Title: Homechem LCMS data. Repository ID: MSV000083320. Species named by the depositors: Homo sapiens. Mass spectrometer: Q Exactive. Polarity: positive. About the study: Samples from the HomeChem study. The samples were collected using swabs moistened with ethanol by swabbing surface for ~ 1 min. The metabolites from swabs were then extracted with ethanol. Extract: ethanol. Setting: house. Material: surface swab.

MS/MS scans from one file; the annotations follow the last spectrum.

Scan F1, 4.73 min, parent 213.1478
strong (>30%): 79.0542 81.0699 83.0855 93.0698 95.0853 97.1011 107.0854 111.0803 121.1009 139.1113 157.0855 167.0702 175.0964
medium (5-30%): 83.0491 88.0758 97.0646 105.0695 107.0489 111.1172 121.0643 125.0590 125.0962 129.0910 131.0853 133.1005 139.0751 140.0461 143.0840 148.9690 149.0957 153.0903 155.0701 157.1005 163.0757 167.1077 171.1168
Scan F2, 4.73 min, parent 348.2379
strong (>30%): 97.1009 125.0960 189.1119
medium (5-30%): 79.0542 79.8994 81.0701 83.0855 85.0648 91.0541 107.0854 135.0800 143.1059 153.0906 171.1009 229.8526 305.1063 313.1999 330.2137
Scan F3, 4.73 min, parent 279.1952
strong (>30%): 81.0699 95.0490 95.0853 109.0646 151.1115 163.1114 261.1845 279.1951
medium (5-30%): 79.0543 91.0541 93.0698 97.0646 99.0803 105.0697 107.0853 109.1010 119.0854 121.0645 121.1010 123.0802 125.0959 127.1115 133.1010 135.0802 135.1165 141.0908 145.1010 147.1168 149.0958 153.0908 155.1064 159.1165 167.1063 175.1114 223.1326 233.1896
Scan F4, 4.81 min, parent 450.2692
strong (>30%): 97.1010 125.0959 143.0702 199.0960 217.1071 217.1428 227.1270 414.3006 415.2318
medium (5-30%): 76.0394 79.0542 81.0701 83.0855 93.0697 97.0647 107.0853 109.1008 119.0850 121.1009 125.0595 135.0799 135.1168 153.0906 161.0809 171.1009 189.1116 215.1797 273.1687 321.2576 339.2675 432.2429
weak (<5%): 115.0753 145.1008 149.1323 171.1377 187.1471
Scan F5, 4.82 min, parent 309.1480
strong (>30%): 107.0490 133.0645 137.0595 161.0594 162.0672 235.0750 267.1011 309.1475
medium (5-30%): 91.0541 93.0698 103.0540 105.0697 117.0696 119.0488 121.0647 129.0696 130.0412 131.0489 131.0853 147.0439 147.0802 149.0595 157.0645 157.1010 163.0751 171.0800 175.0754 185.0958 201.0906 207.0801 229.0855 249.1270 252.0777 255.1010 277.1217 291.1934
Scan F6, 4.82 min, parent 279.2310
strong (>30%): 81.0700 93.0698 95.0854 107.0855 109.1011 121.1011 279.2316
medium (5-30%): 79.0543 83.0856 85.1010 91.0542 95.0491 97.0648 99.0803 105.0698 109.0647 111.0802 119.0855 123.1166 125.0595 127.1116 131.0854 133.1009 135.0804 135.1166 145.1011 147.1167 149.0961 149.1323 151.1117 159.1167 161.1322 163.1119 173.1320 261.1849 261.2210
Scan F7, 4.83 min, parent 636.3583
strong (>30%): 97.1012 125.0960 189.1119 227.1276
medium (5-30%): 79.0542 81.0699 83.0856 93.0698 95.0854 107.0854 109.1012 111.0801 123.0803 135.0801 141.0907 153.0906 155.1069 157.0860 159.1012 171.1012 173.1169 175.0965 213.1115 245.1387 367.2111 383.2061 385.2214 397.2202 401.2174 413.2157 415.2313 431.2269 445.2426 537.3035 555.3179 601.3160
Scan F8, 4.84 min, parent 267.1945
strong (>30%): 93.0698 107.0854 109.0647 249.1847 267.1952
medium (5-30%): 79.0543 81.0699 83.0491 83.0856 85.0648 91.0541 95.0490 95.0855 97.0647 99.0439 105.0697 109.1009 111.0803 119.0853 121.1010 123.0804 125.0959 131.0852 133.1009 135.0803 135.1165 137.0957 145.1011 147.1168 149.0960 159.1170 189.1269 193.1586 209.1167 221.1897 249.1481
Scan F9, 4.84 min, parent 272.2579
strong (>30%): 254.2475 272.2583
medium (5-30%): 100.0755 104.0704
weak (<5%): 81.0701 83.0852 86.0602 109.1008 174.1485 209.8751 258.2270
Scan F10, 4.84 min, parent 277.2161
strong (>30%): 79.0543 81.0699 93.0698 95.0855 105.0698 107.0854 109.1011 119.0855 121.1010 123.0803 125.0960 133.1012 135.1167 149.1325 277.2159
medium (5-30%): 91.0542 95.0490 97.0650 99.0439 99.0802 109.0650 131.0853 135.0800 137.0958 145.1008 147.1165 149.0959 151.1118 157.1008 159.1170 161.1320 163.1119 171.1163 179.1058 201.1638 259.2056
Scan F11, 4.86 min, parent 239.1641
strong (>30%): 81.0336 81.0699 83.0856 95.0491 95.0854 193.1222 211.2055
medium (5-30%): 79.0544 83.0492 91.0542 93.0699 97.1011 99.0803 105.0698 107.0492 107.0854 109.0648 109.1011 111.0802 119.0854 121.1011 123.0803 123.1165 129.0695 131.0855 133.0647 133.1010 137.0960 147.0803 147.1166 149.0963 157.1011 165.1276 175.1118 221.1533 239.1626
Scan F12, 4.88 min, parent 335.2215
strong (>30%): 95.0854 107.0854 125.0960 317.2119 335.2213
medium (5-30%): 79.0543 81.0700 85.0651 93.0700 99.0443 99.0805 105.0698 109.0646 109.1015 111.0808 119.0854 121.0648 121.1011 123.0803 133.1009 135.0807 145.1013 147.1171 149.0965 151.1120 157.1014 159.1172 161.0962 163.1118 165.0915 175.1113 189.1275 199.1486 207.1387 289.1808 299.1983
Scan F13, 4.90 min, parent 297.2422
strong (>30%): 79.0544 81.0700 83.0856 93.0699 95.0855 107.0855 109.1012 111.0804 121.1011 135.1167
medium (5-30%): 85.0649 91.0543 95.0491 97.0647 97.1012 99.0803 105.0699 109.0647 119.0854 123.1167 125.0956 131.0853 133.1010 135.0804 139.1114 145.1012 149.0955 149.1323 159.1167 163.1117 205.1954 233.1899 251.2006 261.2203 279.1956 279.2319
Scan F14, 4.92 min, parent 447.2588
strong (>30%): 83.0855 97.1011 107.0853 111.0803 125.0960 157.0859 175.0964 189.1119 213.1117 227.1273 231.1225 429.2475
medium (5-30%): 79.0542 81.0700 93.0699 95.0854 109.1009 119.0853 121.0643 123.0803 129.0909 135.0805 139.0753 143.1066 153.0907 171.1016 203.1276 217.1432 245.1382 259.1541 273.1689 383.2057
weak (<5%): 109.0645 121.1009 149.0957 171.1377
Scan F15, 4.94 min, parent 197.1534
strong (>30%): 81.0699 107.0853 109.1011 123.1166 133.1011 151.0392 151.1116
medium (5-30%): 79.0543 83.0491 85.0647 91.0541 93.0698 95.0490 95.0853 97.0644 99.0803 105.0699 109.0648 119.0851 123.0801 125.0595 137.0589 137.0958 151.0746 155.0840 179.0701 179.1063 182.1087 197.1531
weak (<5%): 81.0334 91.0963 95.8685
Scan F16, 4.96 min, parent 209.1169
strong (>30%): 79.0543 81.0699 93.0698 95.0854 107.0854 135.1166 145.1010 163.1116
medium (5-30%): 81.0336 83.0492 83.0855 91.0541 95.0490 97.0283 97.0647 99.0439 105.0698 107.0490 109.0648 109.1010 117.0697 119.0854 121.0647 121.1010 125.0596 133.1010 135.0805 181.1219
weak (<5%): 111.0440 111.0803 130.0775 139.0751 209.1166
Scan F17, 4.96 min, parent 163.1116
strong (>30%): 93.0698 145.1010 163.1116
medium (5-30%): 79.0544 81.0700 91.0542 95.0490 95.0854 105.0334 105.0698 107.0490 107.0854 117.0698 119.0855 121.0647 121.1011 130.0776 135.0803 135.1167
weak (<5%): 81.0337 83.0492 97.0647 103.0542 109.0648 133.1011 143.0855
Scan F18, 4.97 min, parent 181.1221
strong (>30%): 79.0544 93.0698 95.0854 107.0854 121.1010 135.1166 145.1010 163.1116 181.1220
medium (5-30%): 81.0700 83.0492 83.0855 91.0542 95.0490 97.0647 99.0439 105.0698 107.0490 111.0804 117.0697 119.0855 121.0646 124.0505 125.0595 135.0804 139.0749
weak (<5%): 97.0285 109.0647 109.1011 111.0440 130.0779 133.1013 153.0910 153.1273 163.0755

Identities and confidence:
F1 (213.1478): The ion is C12H21O3+. Estimated probability 1.00.
Annotated peaks: m/z 79.0542 C6H7+; m/z 81.0699 C6H9+; m/z 83.0491 C5H7O+; m/z 83.0855 C6H11+; m/z 93.0698 C7H9+; m/z 95.0853 C7H11+; m/z 97.0646 C6H9O+; m/z 97.1011 C7H13+; m/z 105.0695 C8H9+; m/z 107.0489 C7H7O+; m/z 107.0854 C8H11+; m/z 111.0803 C7H11O+; m/z 111.1172 C8H15+; m/z 121.1009 C9H13+; m/z 125.0590 C7H9O2+; m/z 129.0910 C7H13O2+; m/z 131.0853 C10H11+; m/z 133.1005 C10H13+; m/z 139.0751 C8H11O2+; m/z 139.1113 C9H15O+; m/z 149.0957 C10H13O+; m/z 153.0903 C9H13O2+; m/z 155.0701 C8H11O3+; m/z 157.0855 C8H13O3+
F2 (348.2379): The ion is C17H34NO6+. Likely class: Fatty Acyls.
Annotated peaks: m/z 79.0542 C6H7+; m/z 81.0701 C6H9+; m/z 83.0855 C6H11+; m/z 85.0648 C5H9O+; m/z 91.0541 C7H7+; m/z 97.1009 C7H13+; m/z 107.0854 C8H11+; m/z 143.1059 C8H15O2+; m/z 153.0906 C9H13O2+; m/z 171.1009 C9H15O3+; m/z 189.1119 C9H17O4+; m/z 313.1999 C17H29O5+
F3 (279.1952): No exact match. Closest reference: FA 18:3;O2 ([M+H-H2O]+ 293.2111), shifted by -14.0157 (-CH2). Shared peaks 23, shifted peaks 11. Ion formula C17H27O3+. The scaffold is a hypothesis.
Annotated peaks: m/z 79.0543 C6H7+; m/z 81.0699 C6H9+; m/z 91.0541 C7H7+; m/z 93.0698 C7H9+; m/z 95.0490 C6H7O+; m/z 95.0853 C7H11+; m/z 97.0646 C6H9O+; m/z 99.0803 C6H11O+; m/z 105.0697 C8H9+; m/z 107.0853 C8H11+; m/z 109.0646 C7H9O+; m/z 109.1010 C8H13+; m/z 119.0854 C9H11+; m/z 121.0645 C8H9O+; m/z 121.1010 C9H13+; m/z 123.0802 C8H11O+; m/z 133.1010 C10H13+; m/z 135.1165 C10H15+; m/z 145.1010 C11H13+; m/z 147.1168 C11H15+; m/z 149.0958 C10H13O+; m/z 151.1115 C10H15O+; m/z 153.0908 C9H13O2+; m/z 159.1165 C12H15+; m/z 163.1114 C11H15O+; m/z 223.1326 C13H19O3+; m/z 261.1845 C17H25O2+; m/z 279.1951 C17H27O3+ precursor
F4 (450.2692): C21H40NO9+; most likely C21H36O9 as [M+NH4]+. No structure assigned. Estimated probability 0.93.
Annotated peaks: m/z 79.0542 C6H7+; m/z 81.0701 C6H9+; m/z 83.0855 C6H11+; m/z 93.0697 C7H9+; m/z 97.0647 C6H9O+; m/z 97.1010 C7H13+; m/z 107.0853 C8H11+; m/z 109.1008 C8H13+; m/z 115.0753 C6H11O2+; m/z 119.0850 C9H11+; m/z 121.1009 C9H13+; m/z 125.0595 C7H9O2+; m/z 135.1168 C10H15+; m/z 143.0702 C7H11O3+; m/z 145.1008 C11H13+; m/z 149.1323 C11H17+; m/z 153.0906 C9H13O2+; m/z 161.0809 C7H13O4+; m/z 171.1009 C9H15O3+; m/z 171.1377 C10H19O2+; m/z 187.1471 C14H19+; m/z 189.1116 C9H17O4+; m/z 199.0960 C10H15O4+; m/z 215.1797 C16H23+; m/z 217.1071 C10H17O5+; m/z 217.1428 C11H21O4+; m/z 227.1270 C12H19O4+; m/z 273.1687 C14H25O5+; m/z 415.2318 C21H35O8+
F5 (309.1480): The ion is C20H21O3+.
Annotated peaks: m/z 91.0541 C7H7+; m/z 93.0698 C7H9+; m/z 103.0540 C8H7+; m/z 105.0697 C8H9+; m/z 107.0490 C7H7O+; m/z 117.0696 C9H9+; m/z 119.0488 C8H7O+; m/z 121.0647 C8H9O+; m/z 129.0696 C10H9+; m/z 130.0412 C9H6O+•; m/z 131.0489 C9H7O+; m/z 131.0853 C10H11+; m/z 133.0645 C9H9O+; m/z 137.0595 C8H9O2+; m/z 147.0439 C9H7O2+; m/z 147.0802 C10H11O+; m/z 149.0595 C9H9O2+; m/z 157.0645 C11H9O+; m/z 157.1010 C12H13+; m/z 161.0594 C10H9O2+; m/z 162.0672 C10H10O2+•; m/z 163.0751 C10H11O2+; m/z 171.0800 C12H11O+; m/z 175.0754 C11H11O2+; m/z 185.0958 C13H13O+; m/z 201.0906 C13H13O2+; m/z 207.0801 C15H11O+; m/z 229.0855 C14H13O3+; m/z 235.0750 C16H11O2+; m/z 249.1270 C18H17O+; m/z 252.0777 C16H12O3+•; m/z 255.1010 C16H15O3+; m/z 267.1011 C17H15O3+; m/z 277.1217 C19H17O2+; m/z 309.1475 C20H21O3+ precursor
F6 (279.2310): The ion is C18H31O2+. Likely class: Fatty Acyls. Estimated probability 1.00.
Annotated peaks: m/z 79.0543 C6H7+; m/z 81.0700 C6H9+; m/z 83.0856 C6H11+; m/z 85.1010 C6H13+; m/z 91.0542 C7H7+; m/z 93.0698 C7H9+; m/z 95.0491 C6H7O+; m/z 95.0854 C7H11+; m/z 97.0648 C6H9O+; m/z 99.0803 C6H11O+; m/z 105.0698 C8H9+; m/z 107.0855 C8H11+; m/z 109.0647 C7H9O+; m/z 109.1011 C8H13+; m/z 111.0802 C7H11O+; m/z 119.0855 C9H11+; m/z 121.1011 C9H13+; m/z 123.1166 C9H15+; m/z 125.0595 C7H9O2+; m/z 127.1116 C8H15O+; m/z 131.0854 C10H11+; m/z 133.1009 C10H13+; m/z 135.1166 C10H15+; m/z 145.1011 C11H13+; m/z 147.1167 C11H15+; m/z 149.0961 C10H13O+; m/z 149.1323 C11H17+; m/z 151.1117 C10H15O+; m/z 161.1322 C12H17+; m/z 163.1119 C11H15O+; m/z 261.2210 C18H29O+; m/z 279.2316 C18H31O2+ precursor
F7 (636.3583): C30H54NO13+; most likely C30H50O13 as [M+NH4]+. No structure assigned.
Annotated peaks: m/z 79.0542 C6H7+; m/z 81.0699 C6H9+; m/z 83.0856 C6H11+; m/z 93.0698 C7H9+; m/z 95.0854 C7H11+; m/z 97.1012 C7H13+; m/z 107.0854 C8H11+; m/z 109.1012 C8H13+; m/z 111.0801 C7H11O+; m/z 123.0803 C8H11O+; m/z 141.0907 C8H13O2+; m/z 153.0906 C9H13O2+; m/z 155.1069 C9H15O2+; m/z 157.0860 C8H13O3+; m/z 159.1012 C8H15O3+; m/z 171.1012 C9H15O3+; m/z 173.1169 C9H17O3+; m/z 175.0965 C8H15O4+; m/z 189.1119 C9H17O4+; m/z 213.1115 C11H17O4+; m/z 227.1276 C12H19O4+; m/z 245.1387 C12H21O5+; m/z 367.2111 C20H31O6+; m/z 383.2061 C20H31O7+; m/z 385.2214 C20H33O7+; m/z 397.2202 C21H33O7+; m/z 401.2174 C20H33O8+; m/z 413.2157 C21H33O8+; m/z 415.2313 C21H35O8+; m/z 431.2269 C21H35O9+; m/z 445.2426 C22H37O9+; m/z 537.3035 C29H45O9+; m/z 555.3179 C29H47O10+
F8 (267.1945): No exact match. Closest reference: FA 18:2;O3 ([M+H-2H2O]+ 293.2111), shifted by -26.0157 (-C2H2). 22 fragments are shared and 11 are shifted. That gives C16H27O3+. The formula is firmer than the structure.
Annotated peaks: m/z 79.0543 C6H7+; m/z 81.0699 C6H9+; m/z 83.0491 C5H7O+; m/z 83.0856 C6H11+; m/z 91.0541 C7H7+; m/z 93.0698 C7H9+; m/z 95.0490 C6H7O+; m/z 95.0855 C7H11+; m/z 97.0647 C6H9O+; m/z 105.0697 C8H9+; m/z 107.0854 C8H11+; m/z 109.0647 C7H9O+; m/z 109.1009 C8H13+; m/z 111.0803 C7H11O+; m/z 119.0853 C9H11+; m/z 121.1010 C9H13+; m/z 123.0804 C8H11O+; m/z 131.0852 C10H11+; m/z 133.1009 C10H13+; m/z 135.1165 C10H15+; m/z 137.0957 C9H13O+; m/z 145.1011 C11H13+; m/z 147.1168 C11H15+; m/z 149.0960 C10H13O+; m/z 221.1897 C15H25O+; m/z 249.1847 C16H25O2+; m/z 267.1952 C16H27O3+ precursor
F9 (272.2579): C16H34NO2+; most likely C16H33NO2 as [M+H]+. No structure assigned.
Annotated peaks: m/z 81.0701 C6H9+; m/z 83.0852 C6H11+; m/z 86.0602 C4H8NO+; m/z 100.0755 C5H10NO+; m/z 104.0704 C4H10NO2+; m/z 109.1008 C8H13+; m/z 174.1485 C9H20NO2+; m/z 254.2475 C16H32NO+; m/z 272.2583 C16H34NO2+ precursor
Chance of each structure for C16H33NO2 [M+H]+: 2-(Dodecyldimethylammonio)acetate, CCCCCCCCCCCC[N+](C)(C)CC(=O)[O-]: 0.45; 4-dodecyl-4-oxidomorpholin-4-ium, CCCCCCCCCCCC[N+]1([O-])CCOCC1: 0.06; something else: 0.49
F10 (277.2161): The ion is C18H29O2+. Estimated probability 1.00.
Annotated peaks: m/z 79.0543 C6H7+; m/z 81.0699 C6H9+; m/z 91.0542 C7H7+; m/z 93.0698 C7H9+; m/z 95.0490 C6H7O+; m/z 95.0855 C7H11+; m/z 97.0650 C6H9O+; m/z 99.0439 C5H7O2+; m/z 99.0802 C6H11O+; m/z 105.0698 C8H9+; m/z 107.0854 C8H11+; m/z 109.0650 C7H9O+; m/z 109.1011 C8H13+; m/z 119.0855 C9H11+; m/z 121.1010 C9H13+; m/z 123.0803 C8H11O+; m/z 131.0853 C10H11+; m/z 133.1012 C10H13+; m/z 135.1167 C10H15+; m/z 137.0958 C9H13O+; m/z 145.1008 C11H13+; m/z 147.1165 C11H15+; m/z 149.0959 C10H13O+; m/z 149.1325 C11H17+; m/z 151.1118 C10H15O+; m/z 159.1170 C12H15+; m/z 161.1320 C12H17+; m/z 163.1119 C11H15O+; m/z 179.1058 C11H15O2+; m/z 201.1638 C15H21+; m/z 259.2056 C18H27O+; m/z 277.2159 C18H29O2+ precursor
F11 (239.1641): The ion is C14H23O3+.
Annotated peaks: m/z 79.0544 C6H7+; m/z 81.0336 C5H5O+; m/z 81.0699 C6H9+; m/z 83.0492 C5H7O+; m/z 83.0856 C6H11+; m/z 91.0542 C7H7+; m/z 93.0699 C7H9+; m/z 95.0491 C6H7O+; m/z 95.0854 C7H11+; m/z 97.1011 C7H13+; m/z 99.0803 C6H11O+; m/z 105.0698 C8H9+; m/z 107.0492 C7H7O+; m/z 107.0854 C8H11+; m/z 109.0648 C7H9O+; m/z 109.1011 C8H13+; m/z 111.0802 C7H11O+; m/z 119.0854 C9H11+; m/z 121.1011 C9H13+; m/z 123.0803 C8H11O+; m/z 123.1165 C9H15+; m/z 129.0695 C10H9+; m/z 131.0855 C10H11+; m/z 133.1010 C10H13+; m/z 137.0960 C9H13O+; m/z 147.1166 C11H15+; m/z 149.0963 C10H13O+; m/z 157.1011 C12H13+; m/z 165.1276 C11H17O+; m/z 175.1118 C12H15O+; m/z 193.1222 C12H17O2+; m/z 221.1533 C14H21O2+; m/z 239.1626 C14H23O3+ precursor
F12 (335.2215): The ion is C20H31O4+. Estimated probability 1.00.
Annotated peaks: m/z 79.0543 C6H7+; m/z 81.0700 C6H9+; m/z 85.0651 C5H9O+; m/z 93.0700 C7H9+; m/z 95.0854 C7H11+; m/z 99.0443 C5H7O2+; m/z 99.0805 C6H11O+; m/z 105.0698 C8H9+; m/z 107.0854 C8H11+; m/z 109.0646 C7H9O+; m/z 109.1015 C8H13+; m/z 111.0808 C7H11O+; m/z 119.0854 C9H11+; m/z 121.0648 C8H9O+; m/z 121.1011 C9H13+; m/z 123.0803 C8H11O+; m/z 133.1009 C10H13+; m/z 145.1013 C11H13+; m/z 147.1171 C11H15+; m/z 149.0965 C10H13O+; m/z 151.1120 C10H15O+; m/z 157.1014 C12H13+; m/z 159.1172 C12H15+; m/z 161.0962 C11H13O+; m/z 163.1118 C11H15O+; m/z 165.0915 C10H13O2+; m/z 175.1113 C12H15O+; m/z 189.1275 C13H17O+; m/z 199.1486 C15H19+; m/z 207.1387 C13H19O2+; m/z 289.1808 C18H25O3+; m/z 317.2119 C20H29O3+; m/z 335.2213 C20H31O4+ precursor
F13 (297.2422): C18H33O3+; most likely C18H32O3 as [M+H]+. No structure assigned. Estimated probability 0.77.
Annotated peaks: m/z 79.0544 C6H7+; m/z 81.0700 C6H9+; m/z 83.0856 C6H11+; m/z 85.0649 C5H9O+; m/z 91.0543 C7H7+; m/z 93.0699 C7H9+; m/z 95.0491 C6H7O+; m/z 95.0855 C7H11+; m/z 97.0647 C6H9O+; m/z 97.1012 C7H13+; m/z 99.0803 C6H11O+; m/z 105.0699 C8H9+; m/z 107.0855 C8H11+; m/z 109.0647 C7H9O+; m/z 109.1012 C8H13+; m/z 111.0804 C7H11O+; m/z 119.0854 C9H11+; m/z 121.1011 C9H13+; m/z 123.1167 C9H15+; m/z 131.0853 C10H11+; m/z 133.1010 C10H13+; m/z 135.1167 C10H15+; m/z 139.1114 C9H15O+; m/z 145.1012 C11H13+; m/z 149.0955 C10H13O+; m/z 149.1323 C11H17+; m/z 159.1167 C12H15+; m/z 163.1117 C11H15O+; m/z 205.1954 C15H25+; m/z 233.1899 C16H25O+; m/z 251.2006 C16H27O2+; m/z 261.2203 C18H29O+; m/z 279.2319 C18H31O2+
F14 (447.2588): C22H39O9+; most likely C22H38O9 as [M+H]+. No structure assigned.
Annotated peaks: m/z 79.0542 C6H7+; m/z 81.0700 C6H9+; m/z 83.0855 C6H11+; m/z 93.0699 C7H9+; m/z 95.0854 C7H11+; m/z 97.1011 C7H13+; m/z 107.0853 C8H11+; m/z 109.0645 C7H9O+; m/z 109.1009 C8H13+; m/z 111.0803 C7H11O+; m/z 119.0853 C9H11+; m/z 121.0643 C8H9O+; m/z 121.1009 C9H13+; m/z 123.0803 C8H11O+; m/z 129.0909 C7H13O2+; m/z 139.0753 C8H11O2+; m/z 143.1066 C8H15O2+; m/z 149.0957 C10H13O+; m/z 153.0907 C9H13O2+; m/z 157.0859 C8H13O3+; m/z 171.1016 C9H15O3+; m/z 171.1377 C10H19O2+; m/z 175.0964 C8H15O4+; m/z 189.1119 C9H17O4+; m/z 203.1276 C10H19O4+; m/z 213.1117 C11H17O4+; m/z 217.1432 C11H21O4+; m/z 227.1273 C12H19O4+; m/z 231.1225 C11H19O5+; m/z 245.1382 C12H21O5+; m/z 259.1541 C13H23O5+; m/z 273.1689 C14H25O5+; m/z 383.2057 C20H31O7+; m/z 429.2475 C22H37O8+
F15 (197.1534): The ion is C12H21O2+.
Annotated peaks: m/z 79.0543 C6H7+; m/z 81.0334 C5H5O+; m/z 81.0699 C6H9+; m/z 83.0491 C5H7O+; m/z 85.0647 C5H9O+; m/z 91.0541 C7H7+; m/z 93.0698 C7H9+; m/z 95.0490 C6H7O+; m/z 95.0853 C7H11+; m/z 97.0644 C6H9O+; m/z 99.0803 C6H11O+; m/z 105.0699 C8H9+; m/z 107.0853 C8H11+; m/z 109.0648 C7H9O+; m/z 109.1011 C8H13+; m/z 119.0851 C9H11+; m/z 123.0801 C8H11O+; m/z 123.1166 C9H15+; m/z 125.0595 C7H9O2+; m/z 133.1011 C10H13+; m/z 137.0958 C9H13O+; m/z 151.1116 C10H15O+; m/z 197.1531 C12H21O2+ precursor
F16 (209.1169): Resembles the [M+H]+ spectrum of Dihydroactinidiolide (CC1(C)CCCC2(C)OC(=O)C=C12, m/z 181.1223); the precursor differs by +CO. 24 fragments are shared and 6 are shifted. Likely C12H16O3, observed as [M+H]+. Treat the relationship as a lead only.
Annotated peaks: m/z 79.0543 C6H7+; m/z 81.0336 C5H5O+; m/z 81.0699 C6H9+; m/z 83.0492 C5H7O+; m/z 91.0541 C7H7+; m/z 93.0698 C7H9+; m/z 95.0490 C6H7O+; m/z 95.0854 C7H11+; m/z 97.0283 C5H5O2+; m/z 97.0647 C6H9O+; m/z 105.0698 C8H9+; m/z 107.0490 C7H7O+; m/z 107.0854 C8H11+; m/z 109.0648 C7H9O+; m/z 109.1010 C8H13+; m/z 111.0440 C6H7O2+; m/z 117.0697 C9H9+; m/z 119.0854 C9H11+; m/z 121.0647 C8H9O+; m/z 121.1010 C9H13+; m/z 125.0596 C7H9O2+; m/z 135.1166 C10H15+; m/z 139.0751 C8H11O2+; m/z 145.1010 C11H13+; m/z 163.1116 C11H15O+; m/z 181.1219 C11H17O2+; m/z 209.1166 C12H17O3+ precursor
F17 (163.1116): The ion is C11H15O+.
Annotated peaks: m/z 79.0544 C6H7+; m/z 81.0337 C5H5O+; m/z 81.0700 C6H9+; m/z 83.0492 C5H7O+; m/z 91.0542 C7H7+; m/z 93.0698 C7H9+; m/z 95.0490 C6H7O+; m/z 95.0854 C7H11+; m/z 103.0542 C8H7+; m/z 105.0334 C7H5O+; m/z 105.0698 C8H9+; m/z 107.0490 C7H7O+; m/z 107.0854 C8H11+; m/z 117.0698 C9H9+; m/z 119.0855 C9H11+; m/z 121.0647 C8H9O+; m/z 121.1011 C9H13+; m/z 130.0776 C10H10+•; m/z 133.1011 C10H13+; m/z 135.1167 C10H15+; m/z 145.1010 C11H13+; m/z 163.1116 C11H15O+ precursor
F18 (181.1221): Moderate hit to Dihydroactinidiolide, CC1(C)CCCC2(C)OC(=O)C=C12; C11H16O2 as [M+H]+. The formula is firmer than the structure. Class: Organoheterocyclic compounds / Benzofurans.
Annotated peaks: m/z 79.0544 C6H7+; m/z 81.0700 C6H9+; m/z 83.0855 C6H11+; m/z 91.0542 C7H7+; m/z 93.0698 C7H9+; m/z 95.0854 C7H11+; m/z 97.0647 C6H9O+; m/z 105.0698 C8H9+; m/z 107.0490 C7H7O+; m/z 107.0854 C8H11+; m/z 109.1011 C8H13+; m/z 111.0440 C6H7O2+; m/z 119.0855 C9H11+; m/z 121.0646 C8H9O+; m/z 121.1010 C9H13+; m/z 125.0595 C7H9O2+; m/z 135.1166 C10H15+; m/z 139.0749 C8H11O2+; m/z 145.1010 C11H13+; m/z 153.1273 C10H17O+; m/z 163.1116 C11H15O+; m/z 181.1220 C11H17O2+ precursor
